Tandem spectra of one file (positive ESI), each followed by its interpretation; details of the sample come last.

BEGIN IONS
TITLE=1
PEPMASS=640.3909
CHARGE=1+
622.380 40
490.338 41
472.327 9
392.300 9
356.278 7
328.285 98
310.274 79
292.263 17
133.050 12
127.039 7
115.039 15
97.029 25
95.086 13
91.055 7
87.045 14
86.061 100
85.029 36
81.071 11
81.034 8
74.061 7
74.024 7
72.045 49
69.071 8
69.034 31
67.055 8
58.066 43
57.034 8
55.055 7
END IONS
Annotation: Ion formula probably C30H58NO13+. Estimated probability 0.83. Energy setting: 27.5.
Fragment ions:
  55.055: C4H7+
  57.034: C3H5O+
  67.055: C5H7+
  69.034: C4H5O+
  69.071: C5H9+
  81.034: C5H5O+
  81.071: C6H9+
  85.029: C4H5O2+
  87.045: C4H7O2+
  91.055: C7H7+
  95.086: C7H11+
  97.029: C5H5O2+
  115.039: C5H7O3+
  127.039: C6H7O3+
  133.050: C5H9O4+
  292.263: C19H34NO+
  310.274: C19H36NO2+
  328.285: C19H38NO3+
  392.300: C20H42NO6+
  472.327: C25H46NO7+
  490.338: C25H48NO8+
  622.380: C30H56NO12+

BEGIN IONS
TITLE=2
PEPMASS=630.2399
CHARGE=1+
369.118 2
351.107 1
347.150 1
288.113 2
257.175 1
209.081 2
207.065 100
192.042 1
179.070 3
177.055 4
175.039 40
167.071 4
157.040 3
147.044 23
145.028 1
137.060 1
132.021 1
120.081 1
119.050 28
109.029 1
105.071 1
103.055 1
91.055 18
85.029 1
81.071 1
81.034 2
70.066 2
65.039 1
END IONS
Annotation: C28H40NO15+; most likely C28H36O15 as [M+NH4]+. No structure assigned. Estimated probability 0.96. Energy setting: 27.5.
Chance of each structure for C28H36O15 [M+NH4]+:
  COc1cc(C=CC(=O)OCC2OC(OC3OC=CC4(O)C(O)CC(C)(OC(C)=O)C34)C(O)C(O)C2O)cc(OC)c1O, p=0.10
  other, p=0.90
Fragment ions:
  91.055: C7H7+
  119.050: C8H7O+
  147.044: C9H7O2+
  167.071: C9H11O3+
  175.039: C10H7O3+
  207.065: C11H11O4+

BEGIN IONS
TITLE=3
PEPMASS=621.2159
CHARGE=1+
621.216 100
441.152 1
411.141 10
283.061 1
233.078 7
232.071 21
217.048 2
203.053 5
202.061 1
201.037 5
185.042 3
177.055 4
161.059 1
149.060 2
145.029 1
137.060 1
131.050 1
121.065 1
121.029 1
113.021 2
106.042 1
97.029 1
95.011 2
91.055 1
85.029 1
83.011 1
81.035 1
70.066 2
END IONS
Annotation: C28H38NaO14+; most likely C28H38O14 as [M+Na]+. No structure assigned. Estimated probability 0.94. Energy setting: 27.5.
Chance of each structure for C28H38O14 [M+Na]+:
  COc1cc(C(OC2OC(CO)C(O)C(O)C2O)C(CO)Oc2c(OC)cc(C=CCO)cc2OC)cc(OC)c1O, p=0.49
  COc1cc(C(O)C(COC2OC(CO)C(O)C(O)C2O)Oc2c(OC)cc(CC=CO)cc2OC)cc(OC)c1O, p=0.10
  COc1cc(C(O)C(COC2C(O)OC(CO)C(O)C2O)Oc2c(OC)cc(C=CCO)cc2OC)cc(OC)c1O, p=0.04
  other, p=0.37
Fragment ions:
  85.029: C4H5O2+
  91.055: C7H7+
  95.011: C3H4NaO2+
  113.021: C3H6NaO3+
  121.029: C7H5O2+
  121.065: C8H9O+
  145.029: C9H5O2+
  149.060: C9H9O2+
  177.055: C10H9O3+
  185.042: C6H10NaO5+
  201.037: C6H10NaO6+
  203.053: C6H12NaO6+
  217.048: C10H10NaO4+
  232.071: C11H13NaO4+•
  233.078: C11H14NaO4+
  283.061: C16H11O5+
  411.141: C21H24NaO7+
  441.152: C22H26NaO8+
  621.216: C28H38NaO14+ (precursor)

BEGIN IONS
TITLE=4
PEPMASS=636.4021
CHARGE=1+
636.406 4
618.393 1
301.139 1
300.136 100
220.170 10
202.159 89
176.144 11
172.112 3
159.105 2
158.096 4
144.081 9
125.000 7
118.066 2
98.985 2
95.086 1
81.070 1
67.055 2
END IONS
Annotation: Ion C35H59NO7P+; neutral C35H58NO7P, RDBE 8; structure open. Energy setting: 27.5.
Fragment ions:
  125.000: C2H6O4P+
  144.081: C10H10N+
  176.144: C12H18N+
  202.159: C14H20N+
  220.170: C14H22NO+
  300.136: C14H23NO4P+
  636.406: C35H59NO7P+ (precursor)

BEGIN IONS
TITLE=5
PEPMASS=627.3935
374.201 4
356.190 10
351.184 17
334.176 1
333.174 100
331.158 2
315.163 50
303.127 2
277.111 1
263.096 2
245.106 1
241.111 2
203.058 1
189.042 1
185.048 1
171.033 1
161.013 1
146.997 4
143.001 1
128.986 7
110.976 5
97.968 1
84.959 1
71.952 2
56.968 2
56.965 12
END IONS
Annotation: Unassigned. Energy setting: 27.5.

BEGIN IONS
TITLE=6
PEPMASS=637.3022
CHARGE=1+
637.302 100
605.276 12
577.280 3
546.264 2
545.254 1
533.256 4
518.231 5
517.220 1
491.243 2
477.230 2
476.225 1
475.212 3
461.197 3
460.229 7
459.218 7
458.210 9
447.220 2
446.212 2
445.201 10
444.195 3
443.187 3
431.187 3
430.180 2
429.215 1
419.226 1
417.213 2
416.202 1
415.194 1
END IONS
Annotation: C37H41N4O6+; most likely C37H40N4O6 as [M+H]+. No structure assigned. Estimated probability 0.91. Energy setting: 27.5.
Chance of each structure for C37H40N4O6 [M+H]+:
  C=CC1=C(C)C2=CC3=NC(=C(CC(=O)OC)C4=NC(=CC5=NC(=CC1=N2)C(C)=C5CC)C(C)=C4C(=O)OC)C(CCC(=O)OC)C3C, p=0.17
  C=Cc1c2[nH]c(c1C)C=C1NC(=C3c4[nH]c(c(C)c4C(=O)C3C(=O)OC)C=c3[nH]c(c(C=O)c3CC)=C2)C(CCC(=O)OCC)C1C, p=0.09
  other, p=0.74
Fragment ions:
  416.202: C30H26NO+
  419.226: C30H29NO+•
  429.215: C22H29N4O5+
  446.212: C31H28NO2+
  460.229: C32H30NO2+
  475.212: C29H31O6+
  476.225: C35H28N2+•
  477.230: C30H29N4O2+
  491.243: C30H35O6+
  517.220: C29H31N3O6+•
  518.231: C32H30N4O3+•
  533.256: C33H33N4O3+
  545.254: C31H35N3O6+•
  605.276: C36H37N4O5+
  637.302: C37H41N4O6+ (precursor)

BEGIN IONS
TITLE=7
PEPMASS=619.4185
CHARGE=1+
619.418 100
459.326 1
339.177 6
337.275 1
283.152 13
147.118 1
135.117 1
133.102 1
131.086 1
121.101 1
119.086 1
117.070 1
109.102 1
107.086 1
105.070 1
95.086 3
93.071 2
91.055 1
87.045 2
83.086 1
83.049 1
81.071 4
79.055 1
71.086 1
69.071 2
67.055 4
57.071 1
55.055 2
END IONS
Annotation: C34H60NaO8+; most likely C34H60O8 as [M+Na]+. No structure assigned. Estimated probability 0.92. Energy setting: 27.5.
Fragment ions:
  55.055: C4H7+
  57.071: C4H9+
  67.055: C5H7+
  69.071: C5H9+
  71.086: C5H11+
  79.055: C6H7+
  81.071: C6H9+
  83.049: C5H7O+
  83.086: C6H11+
  87.045: C4H7O2+
  91.055: C7H7+
  93.071: C7H9+
  95.086: C7H11+
  105.070: C8H9+
  107.086: C8H11+
  109.102: C8H13+
  117.070: C9H9+
  119.086: C9H11+
  121.101: C9H13+
  131.086: C10H11+
  133.102: C10H13+
  135.117: C10H15+
  147.118: C11H15+
  283.152: C13H24NaO5+
  337.275: C21H37O3+
  339.177: C16H28NaO6+
  619.418: C34H60NaO8+ (precursor)

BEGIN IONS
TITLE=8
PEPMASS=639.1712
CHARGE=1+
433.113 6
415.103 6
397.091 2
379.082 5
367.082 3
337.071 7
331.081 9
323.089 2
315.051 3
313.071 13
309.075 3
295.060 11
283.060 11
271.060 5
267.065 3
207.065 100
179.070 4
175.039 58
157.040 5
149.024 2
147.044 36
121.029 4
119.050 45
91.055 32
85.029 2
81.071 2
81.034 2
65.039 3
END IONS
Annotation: C32H31O14+; most likely C32H30O14 as [M+H]+. No structure assigned. Class: Flavonoids. Estimated probability 0.98. Energy setting: 27.5.
Chance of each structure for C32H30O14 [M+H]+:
  COc1cc(C=CC(=O)OC2C(c3c(O)cc4oc(-c5ccc(O)cc5)cc(=O)c4c3O)OC(CO)C(O)C2O)cc(OC)c1O, p=0.44
  COc1cc(C=CC(=O)Oc2cc3oc(-c4ccc(O)cc4)cc(=O)c3c(O)c2C2OC(CO)C(O)C(O)C2O)cc(OC)c1O, p=0.04
  other, p=0.52
Fragment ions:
  91.055: C7H7+
  119.050: C8H7O+
  147.044: C9H7O2+
  175.039: C10H7O3+
  207.065: C11H11O4+
  271.060: C15H11O5+
  283.060: C16H11O5+
  295.060: C17H11O5+
  313.071: C17H13O6+
  331.081: C17H15O7+
  337.071: C19H13O6+
  379.082: C21H15O7+
  415.103: C21H19O9+
  433.113: C21H21O10+

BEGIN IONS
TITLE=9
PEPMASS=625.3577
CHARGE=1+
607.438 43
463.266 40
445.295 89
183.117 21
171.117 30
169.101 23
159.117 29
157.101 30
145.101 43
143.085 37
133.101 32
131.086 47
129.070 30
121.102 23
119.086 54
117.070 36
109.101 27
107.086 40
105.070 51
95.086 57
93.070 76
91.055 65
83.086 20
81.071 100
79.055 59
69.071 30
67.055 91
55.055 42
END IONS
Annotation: Ion formula C33H53O11+; adduct and structure open. Estimated probability 0.99. Energy setting: 27.5.
Fragment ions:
  55.055: C4H7+
  67.055: C5H7+
  69.071: C5H9+
  79.055: C6H7+
  81.071: C6H9+
  83.086: C6H11+
  91.055: C7H7+
  93.070: C7H9+
  95.086: C7H11+
  105.070: C8H9+
  107.086: C8H11+
  109.101: C8H13+
  117.070: C9H9+
  119.086: C9H11+
  121.102: C9H13+
  129.070: C10H9+
  131.086: C10H11+
  133.101: C10H13+
  143.085: C11H11+
  145.101: C11H13+
  157.101: C12H13+
  159.117: C12H15+
  169.101: C13H13+
  171.117: C13H15+
  183.117: C14H15+
  445.295: C27H41O5+

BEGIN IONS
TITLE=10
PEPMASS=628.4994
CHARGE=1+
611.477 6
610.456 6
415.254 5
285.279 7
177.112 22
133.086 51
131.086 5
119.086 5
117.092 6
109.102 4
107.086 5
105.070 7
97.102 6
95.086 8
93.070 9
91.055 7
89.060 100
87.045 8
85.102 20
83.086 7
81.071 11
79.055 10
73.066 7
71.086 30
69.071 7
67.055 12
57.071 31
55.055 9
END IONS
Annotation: C32H70NO10+; most likely C32H66O10 as [M+NH4]+. No structure assigned. Class: Organooxygen compounds. Estimated probability 0.95. Energy setting: 27.5.
Chance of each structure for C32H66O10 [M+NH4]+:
  CCCCCCCCCCCCCCOCCOCCOCCOCCOCCOCCOCCOCCOCCO, p=0.50
  other, p=0.50
Fragment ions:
  55.055: C4H7+
  57.071: C4H9+
  67.055: C5H7+
  69.071: C5H9+
  71.086: C5H11+
  73.066: C4H9O+
  79.055: C6H7+
  81.071: C6H9+
  83.086: C6H11+
  85.102: C6H13+
  87.045: C4H7O2+
  89.060: C4H9O2+
  91.055: C7H7+
  93.070: C7H9+
  95.086: C7H11+
  97.102: C7H13+
  105.070: C8H9+
  107.086: C8H11+
  109.102: C8H13+
  117.092: C6H13O2+
  119.086: C9H11+
  131.086: C10H11+
  133.086: C6H13O3+
  177.112: C8H17O4+
  285.279: C18H37O2+
  415.254: C18H39O10+

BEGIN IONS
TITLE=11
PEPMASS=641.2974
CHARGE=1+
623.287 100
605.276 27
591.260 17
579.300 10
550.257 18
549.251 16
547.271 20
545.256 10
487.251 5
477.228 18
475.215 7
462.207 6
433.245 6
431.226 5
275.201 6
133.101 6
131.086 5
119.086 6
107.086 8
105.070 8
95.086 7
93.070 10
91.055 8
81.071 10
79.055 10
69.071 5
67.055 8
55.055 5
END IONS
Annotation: C36H41N4O7+; most likely C36H40N4O7 as [M+H]+. No structure assigned. Estimated probability 0.98. Energy setting: 27.5.
Fragment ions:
  55.055: C4H7+
  67.055: C5H7+
  69.071: C5H9+
  79.055: C6H7+
  81.071: C6H9+
  91.055: C7H7+
  93.070: C7H9+
  95.086: C7H11+
  105.070: C8H9+
  107.086: C8H11+
  119.086: C9H11+
  131.086: C10H11+
  133.101: C10H13+
  275.201: C18H27O2+
  433.245: C22H33N4O5+
  462.207: C31H28NO3+
  475.215: C30H27N4O2+
  477.228: C29H33O6+
  549.251: C33H33N4O4+
  550.257: C30H36N3O7+
  591.260: C35H35N4O5+
  605.276: C36H37N4O5+
  623.287: C36H39N4O6+

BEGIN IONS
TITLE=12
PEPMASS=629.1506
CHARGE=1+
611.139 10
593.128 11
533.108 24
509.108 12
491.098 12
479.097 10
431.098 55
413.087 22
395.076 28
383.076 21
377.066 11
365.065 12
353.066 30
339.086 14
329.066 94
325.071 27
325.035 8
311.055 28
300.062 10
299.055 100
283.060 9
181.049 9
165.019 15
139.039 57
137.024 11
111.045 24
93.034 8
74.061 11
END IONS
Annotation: C30H29O15+; most likely C30H28O15 as [M+H]+. No structure assigned. Estimated probability 0.99. Energy setting: 27.5.
Fragment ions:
  93.034: C6H5O+
  111.045: C6H7O2+
  137.024: C7H5O3+
  139.039: C7H7O3+
  165.019: C8H5O4+
  181.049: C9H9O4+
  283.060: C16H11O5+
  299.055: C16H11O6+
  311.055: C17H11O6+
  325.035: C17H9O7+
  325.071: C18H13O6+
  329.066: C17H13O7+
  339.086: C19H15O6+
  353.066: C19H13O7+
  365.065: C20H13O7+
  377.066: C21H13O7+
  383.076: C20H15O8+
  395.076: C21H15O8+
  413.087: C21H17O9+
  431.098: C21H19O10+
  479.097: C25H19O10+
  491.098: C26H19O10+
  509.108: C26H21O11+
  533.108: C28H21O11+

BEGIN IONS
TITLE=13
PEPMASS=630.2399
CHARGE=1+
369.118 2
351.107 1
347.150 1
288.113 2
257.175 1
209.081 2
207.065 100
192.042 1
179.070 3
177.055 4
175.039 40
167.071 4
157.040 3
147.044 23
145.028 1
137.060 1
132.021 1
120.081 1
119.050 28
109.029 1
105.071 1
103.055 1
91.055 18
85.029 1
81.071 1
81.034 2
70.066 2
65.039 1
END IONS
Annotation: C28H40NO15+; most likely C28H36O15 as [M+NH4]+. No structure assigned. Estimated probability 0.96. Energy setting: 27.5.
Chance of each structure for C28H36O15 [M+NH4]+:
  COc1cc(C=CC(=O)OCC2OC(OC3OC=CC4(O)C(O)CC(C)(OC(C)=O)C34)C(O)C(O)C2O)cc(OC)c1O, p=0.10
  other, p=0.90
Fragment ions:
  91.055: C7H7+
  119.050: C8H7O+
  147.044: C9H7O2+
  167.071: C9H11O3+
  175.039: C10H7O3+
  207.065: C11H11O4+

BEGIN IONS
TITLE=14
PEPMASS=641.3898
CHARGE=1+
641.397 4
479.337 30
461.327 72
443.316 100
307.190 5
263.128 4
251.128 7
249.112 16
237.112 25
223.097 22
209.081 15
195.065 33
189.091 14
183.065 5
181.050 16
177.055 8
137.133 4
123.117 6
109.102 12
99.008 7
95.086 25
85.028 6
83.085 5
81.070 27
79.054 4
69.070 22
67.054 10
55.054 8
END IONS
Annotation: Ion formula C34H57O11+; adduct and structure open. Estimated probability 0.97. Energy setting: 27.5.
Fragment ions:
  55.054: C4H7+
  67.054: C5H7+
  69.070: C5H9+
  79.054: C6H7+
  81.070: C6H9+
  83.085: C6H11+
  85.028: C4H5O2+
  95.086: C7H11+
  99.008: C4H3O3+
  109.102: C8H13+
  123.117: C9H15+
  137.133: C10H17+
  177.055: C10H9O3+
  181.050: C9H9O4+
  183.065: C9H11O4+
  189.091: C12H13O2+
  195.065: C10H11O4+
  209.081: C11H13O4+
  223.097: C12H15O4+
  237.112: C13H17O4+
  249.112: C14H17O4+
  251.128: C14H19O4+
  263.128: C15H19O4+
  307.190: C18H27O4+
  443.316: C28H43O4+
  461.327: C28H45O5+
  479.337: C28H47O6+
  641.397: C34H57O11+ (precursor)

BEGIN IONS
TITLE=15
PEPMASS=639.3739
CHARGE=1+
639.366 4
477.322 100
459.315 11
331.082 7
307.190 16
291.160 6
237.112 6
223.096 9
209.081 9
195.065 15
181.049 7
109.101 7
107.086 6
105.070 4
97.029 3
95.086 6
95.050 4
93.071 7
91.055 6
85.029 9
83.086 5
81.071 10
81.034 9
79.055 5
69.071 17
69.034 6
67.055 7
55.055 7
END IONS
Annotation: Ion formula C34H55O11+; adduct and structure open. Estimated probability 0.95. Energy setting: 27.5.
Fragment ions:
  55.055: C4H7+
  67.055: C5H7+
  69.034: C4H5O+
  69.071: C5H9+
  79.055: C6H7+
  81.034: C5H5O+
  81.071: C6H9+
  83.086: C6H11+
  85.029: C4H5O2+
  91.055: C7H7+
  93.071: C7H9+
  95.086: C7H11+
  107.086: C8H11+
  109.101: C8H13+
  181.049: C9H9O4+
  195.065: C10H11O4+
  209.081: C11H13O4+
  223.096: C12H15O4+
  237.112: C13H17O4+
  291.160: C17H23O4+
  307.190: C18H27O4+
  331.082: C17H15O7+
  477.322: C28H45O6+

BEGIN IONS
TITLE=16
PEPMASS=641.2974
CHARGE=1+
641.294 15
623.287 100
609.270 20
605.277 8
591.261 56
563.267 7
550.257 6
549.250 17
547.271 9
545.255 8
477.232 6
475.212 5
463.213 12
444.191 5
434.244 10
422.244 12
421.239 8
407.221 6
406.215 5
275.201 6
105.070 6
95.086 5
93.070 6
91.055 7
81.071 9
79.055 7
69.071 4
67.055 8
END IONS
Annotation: C36H41N4O7+; most likely C36H40N4O7 as [M+H]+. No structure assigned. Estimated probability 0.98. Energy setting: 27.5.
Fragment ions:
  67.055: C5H7+
  69.071: C5H9+
  79.055: C6H7+
  81.071: C6H9+
  91.055: C7H7+
  93.070: C7H9+
  95.086: C7H11+
  105.070: C8H9+
  275.201: C18H27O2+
  422.244: C25H32N3O3+
  434.244: C26H32N3O3+
  475.212: C29H31O6+
  477.232: C35H29N2+
  549.250: C33H33N4O4+
  550.257: C30H36N3O7+
  563.267: C34H35N4O4+
  591.261: C35H35N4O5+
  605.277: C36H37N4O5+
  623.287: C36H39N4O6+
  641.294: C36H41N4O7+ (precursor)

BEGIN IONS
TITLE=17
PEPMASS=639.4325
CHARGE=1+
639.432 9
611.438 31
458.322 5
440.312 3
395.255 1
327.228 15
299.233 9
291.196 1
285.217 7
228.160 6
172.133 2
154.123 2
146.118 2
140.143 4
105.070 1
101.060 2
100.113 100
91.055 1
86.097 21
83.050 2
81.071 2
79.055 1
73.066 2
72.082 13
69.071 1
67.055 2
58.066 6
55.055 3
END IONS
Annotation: C33H59N4O8+; most likely C33H58N4O8 as [M+H]+. No structure assigned. Class: Peptidomimetics. Estimated probability 0.98. Energy setting: 27.5.
Chance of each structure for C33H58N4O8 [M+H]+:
  Sporidesmolide-I, CC(C)CC1N=C(O)C(C(C)C)N=C(O)C(C(C)C)OC(=O)C(CC(C)C)N(C)C(=O)C(C(C)C)N=C(O)C(C(C)C)OC1=O, p=0.30
  CC(C)CC1NC(=O)C(C(C)C)NC(=O)CC(C)COC(=O)C(CC(C)C)N(C)C(=O)C(C(C)C)NC(=O)C(C(C)C)OC1=O, p=0.15
  other, p=0.55
Fragment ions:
  58.066: C3H8N+
  72.082: C4H10N+
  86.097: C5H12N+
  100.113: C6H14N+
  228.160: C12H22NO3+
  285.217: C15H29N2O3+
  299.233: C16H31N2O3+
  327.228: C17H31N2O4+
  458.322: C23H44N3O6+
  611.438: C32H59N4O7+
  639.432: C33H59N4O8+ (precursor)

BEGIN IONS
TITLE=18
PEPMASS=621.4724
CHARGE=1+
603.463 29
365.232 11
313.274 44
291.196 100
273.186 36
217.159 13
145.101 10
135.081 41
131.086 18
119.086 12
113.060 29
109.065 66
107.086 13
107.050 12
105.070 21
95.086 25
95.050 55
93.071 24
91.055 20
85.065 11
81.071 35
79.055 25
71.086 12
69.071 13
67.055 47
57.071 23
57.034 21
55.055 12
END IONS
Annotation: Ion formula C37H65O7+; adduct and structure open. Estimated probability 0.93. Energy setting: 27.5.
Fragment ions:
  55.055: C4H7+
  57.034: C3H5O+
  57.071: C4H9+
  67.055: C5H7+
  69.071: C5H9+
  71.086: C5H11+
  79.055: C6H7+
  81.071: C6H9+
  85.065: C5H9O+
  91.055: C7H7+
  93.071: C7H9+
  95.050: C6H7O+
  95.086: C7H11+
  105.070: C8H9+
  107.050: C7H7O+
  107.086: C8H11+
  109.065: C7H9O+
  113.060: C6H9O2+
  119.086: C9H11+
  131.086: C10H11+
  135.081: C9H11O+
  145.101: C11H13+
  217.159: C15H21O+
  273.186: C18H25O2+
  291.196: C18H27O3+
  313.274: C19H37O3+
  603.463: C37H63O6+

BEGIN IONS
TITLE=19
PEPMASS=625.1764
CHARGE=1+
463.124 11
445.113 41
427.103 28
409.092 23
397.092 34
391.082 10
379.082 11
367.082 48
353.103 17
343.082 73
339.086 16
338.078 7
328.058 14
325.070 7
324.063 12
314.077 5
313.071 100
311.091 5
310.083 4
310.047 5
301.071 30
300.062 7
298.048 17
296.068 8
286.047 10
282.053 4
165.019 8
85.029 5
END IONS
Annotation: Ion formula C28H33O16+; adduct and structure open. Estimated probability 1.00. Energy setting: 27.5.
Fragment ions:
  85.029: C4H5O2+
  165.019: C8H5O4+
  286.047: C15H10O6+•
  298.048: C16H10O6+•
  301.071: C16H13O6+
  313.071: C17H13O6+
  324.063: C18H12O6+•
  325.070: C18H13O6+
  328.058: C17H12O7+•
  339.086: C19H15O6+
  343.082: C18H15O7+
  353.103: C20H17O6+
  367.082: C20H15O7+
  397.092: C21H17O8+
  427.103: C22H19O9+
  445.113: C22H21O10+
  463.124: C22H23O11+

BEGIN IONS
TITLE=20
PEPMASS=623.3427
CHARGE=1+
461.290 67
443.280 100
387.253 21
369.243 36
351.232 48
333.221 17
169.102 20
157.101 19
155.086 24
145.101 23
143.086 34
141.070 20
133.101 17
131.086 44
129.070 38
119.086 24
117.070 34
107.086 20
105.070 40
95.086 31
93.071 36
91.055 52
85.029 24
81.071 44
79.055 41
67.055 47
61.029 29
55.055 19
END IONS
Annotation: Ion formula C33H51O11+; adduct and structure open. Estimated probability 0.97. Energy setting: 27.5.
Fragment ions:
  55.055: C4H7+
  61.029: C2H5O2+
  67.055: C5H7+
  79.055: C6H7+
  81.071: C6H9+
  85.029: C4H5O2+
  91.055: C7H7+
  93.071: C7H9+
  95.086: C7H11+
  105.070: C8H9+
  107.086: C8H11+
  117.070: C9H9+
  119.086: C9H11+
  129.070: C10H9+
  131.086: C10H11+
  133.101: C10H13+
  141.070: C11H9+
  143.086: C11H11+
  145.101: C11H13+
  155.086: C12H11+
  157.101: C12H13+
  169.102: C13H13+
  333.221: C24H29O+
  351.232: C24H31O2+
  369.243: C24H33O3+
  387.253: C24H35O4+
  443.280: C27H39O5+
  461.290: C27H41O6+

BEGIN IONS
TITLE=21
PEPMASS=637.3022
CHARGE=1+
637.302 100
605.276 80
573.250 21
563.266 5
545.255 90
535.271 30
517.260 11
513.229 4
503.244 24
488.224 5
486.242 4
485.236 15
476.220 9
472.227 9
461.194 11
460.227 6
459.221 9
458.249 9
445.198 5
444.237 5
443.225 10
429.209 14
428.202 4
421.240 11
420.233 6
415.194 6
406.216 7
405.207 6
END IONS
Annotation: C37H41N4O6+; most likely C37H40N4O6 as [M+H]+. No structure assigned. Estimated probability 0.97. Energy setting: 27.5.
Chance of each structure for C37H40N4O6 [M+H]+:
  C=Cc1c(C)c2cc3[nH]c(cc4nc(c(CC(=O)OC)c5nc(cc1[nH]2)C(C)=C5C(=O)OC)C(CCC(=O)OC)C4C)c(C)c3C=C, p=0.23
  other, p=0.77
Fragment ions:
  420.233: C30H30NO+
  421.240: C28H29N4+
  428.202: C31H26NO+
  429.209: C29H25N4+
  443.225: C30H27N4+
  458.249: C33H32NO+
  460.227: C32H30NO2+
  461.194: C26H27N3O5+•
  488.224: C33H30NO3+
  513.229: C32H33O6+
  535.271: C33H35N4O3+
  545.255: C34H33N4O3+
  563.266: C34H35N4O4+
  573.250: C35H33N4O4+
  605.276: C36H37N4O5+
  637.302: C37H41N4O6+ (precursor)

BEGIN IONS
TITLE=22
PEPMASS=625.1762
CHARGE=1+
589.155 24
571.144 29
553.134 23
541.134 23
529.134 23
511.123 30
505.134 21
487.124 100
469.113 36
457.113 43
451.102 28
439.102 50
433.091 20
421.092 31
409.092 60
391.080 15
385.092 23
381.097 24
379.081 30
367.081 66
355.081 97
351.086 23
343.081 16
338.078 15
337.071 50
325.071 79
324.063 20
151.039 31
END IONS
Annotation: Ion formula C28H33O16+; adduct and structure open. Estimated probability 1.00. Energy setting: 27.5.
Fragment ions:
  151.039: C8H7O3+
  324.063: C18H12O6+•
  325.071: C18H13O6+
  337.071: C19H13O6+
  343.081: C18H15O7+
  351.086: C20H15O6+
  355.081: C19H15O7+
  367.081: C20H15O7+
  381.097: C21H17O7+
  385.092: C20H17O8+
  457.113: C23H21O10+
  487.124: C24H23O11+
  505.134: C24H25O12+
  511.123: C26H23O11+
  529.134: C26H25O12+
  541.134: C27H25O12+
  553.134: C28H25O12+
  571.144: C28H27O13+
  589.155: C28H29O14+

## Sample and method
Study organism: Phyllostachys edulis
Instrument: Q Exactive
Study: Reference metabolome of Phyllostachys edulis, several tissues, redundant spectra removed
